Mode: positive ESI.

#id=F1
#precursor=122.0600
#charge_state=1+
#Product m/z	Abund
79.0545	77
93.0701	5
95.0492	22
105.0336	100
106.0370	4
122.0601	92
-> Ion formula C7H8NO+; adduct and structure open. Class: Benzene and substituted derivatives. Estimated probability 1.00. RT = 534 s.
Fragment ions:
- 122.0601: precursor
- 105.0336: C7H5O+
- 95.0492: C6H7O+
- 79.0545: C6H7+

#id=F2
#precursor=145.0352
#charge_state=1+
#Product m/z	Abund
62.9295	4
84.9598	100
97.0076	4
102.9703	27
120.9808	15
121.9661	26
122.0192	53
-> No confident match or formula. RT = 498 s

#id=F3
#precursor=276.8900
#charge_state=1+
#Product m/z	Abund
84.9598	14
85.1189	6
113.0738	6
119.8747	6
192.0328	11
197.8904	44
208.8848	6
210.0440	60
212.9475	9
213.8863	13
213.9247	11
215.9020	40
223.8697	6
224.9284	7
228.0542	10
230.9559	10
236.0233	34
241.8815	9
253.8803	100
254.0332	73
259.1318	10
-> Unknown. RT = 500 s

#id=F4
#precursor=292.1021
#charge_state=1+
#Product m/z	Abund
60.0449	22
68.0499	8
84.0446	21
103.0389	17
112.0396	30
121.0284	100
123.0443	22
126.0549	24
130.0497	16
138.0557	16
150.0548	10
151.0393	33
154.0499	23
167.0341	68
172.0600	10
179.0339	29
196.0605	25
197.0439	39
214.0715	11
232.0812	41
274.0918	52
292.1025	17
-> Ion formula C11H18NO8+; adduct and structure open. Estimated probability 1.00. RT = 515 s.
Fragment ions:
- 292.1025: precursor
- 274.0918: C11H16NO7+
- 232.0812: C9H14NO6+
- 214.0715: C9H12NO5+
- 197.0439: C9H9O5+
- 196.0605: C9H10NO4+
- 179.0339: C9H7O4+
- 172.0600: C7H10NO4+
- 167.0341: C8H7O4+
- 154.0499: C7H8NO3+
- 151.0393: C8H7O3+
- 150.0548: C8H8NO2+
- 138.0557: C7H8NO2+
- 130.0497: C5H8NO3+
- 126.0549: C6H8NO2+
- 123.0443: C7H7O2+
- 121.0284: C7H5O2+
- 112.0396: C5H6NO2+
- 103.0389: C4H7O3+
- 84.0446: C4H6NO+
- 68.0499: C4H6N+
- 60.0449: C2H6NO+

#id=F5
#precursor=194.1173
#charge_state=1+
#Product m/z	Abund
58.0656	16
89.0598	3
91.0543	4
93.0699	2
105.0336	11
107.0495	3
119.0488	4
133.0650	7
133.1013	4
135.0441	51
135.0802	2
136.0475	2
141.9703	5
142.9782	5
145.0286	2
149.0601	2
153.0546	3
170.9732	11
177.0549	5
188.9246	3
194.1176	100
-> Ion formula C11H16NO2+; adduct and structure open. Estimated probability 0.99. RT = 509 s.
Fragment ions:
- 194.1176: precursor
- 149.0601: C9H9O2+
- 135.0802: C9H11O+
- 135.0441: C8H7O2+
- 133.1013: C10H13+
- 133.0650: C9H9O+
- 119.0488: C8H7O+
- 107.0495: C7H7O+
- 105.0336: C7H5O+
- 93.0699: C7H9+
- 91.0543: C7H7+
- 58.0656: C3H8N+
Candidates, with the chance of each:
- 4-[2-(methylamino)propyl]benzoic acid, CNC(C)Cc1ccc(C(=O)O)cc1 as [M+H]+, p=6%
- 3,4-Methylenedioxy-N-methylamphetamine (MDMA), CNC(C)Cc1ccc2c(c1)OCO2 as [M+H]+, p=6%
- (4-carboxyphenyl)methyl-trimethylazanium, C[N+](C)(C)Cc1ccc(C(=O)O)cc1 as [M]+, p=5%
- none of these, p=83%

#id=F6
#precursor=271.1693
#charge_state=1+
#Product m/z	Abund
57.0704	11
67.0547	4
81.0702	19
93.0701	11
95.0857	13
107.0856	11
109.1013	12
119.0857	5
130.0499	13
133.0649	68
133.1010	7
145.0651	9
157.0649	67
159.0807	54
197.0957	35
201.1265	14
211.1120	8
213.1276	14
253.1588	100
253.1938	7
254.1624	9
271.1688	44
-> Estrone, C18H22O2, [M+H]+, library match (level 2). SMILES CC12CCC3c4ccc(O)cc4CCC3C1CCC2=O. RT = 534 s.
Fragment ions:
- 271.1688: precursor
- 253.1588: C18H21O+
- 213.1276: C15H17O+
- 211.1120: C15H15O+
- 201.1265: C14H17O+
- 197.0957: C14H13O+
- 159.0807: C11H11O+
- 157.0649: C11H9O+
- 145.0651: C10H9O+
- 133.0649: C9H9O+
- 109.1013: C8H13+
- 107.0856: C8H11+
- 95.0857: C7H11+
- 93.0701: C7H9+
- 81.0702: C6H9+

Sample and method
Species: Homo sapiens
Acquired on: Q Exactive
Run details: extract: methanol; material: urine; method: C18 positive ESI, Q Exactive; clinical group: healthy
Project: Amerindians UrbanizationGradient
Tags: feces, urine, skin, urban
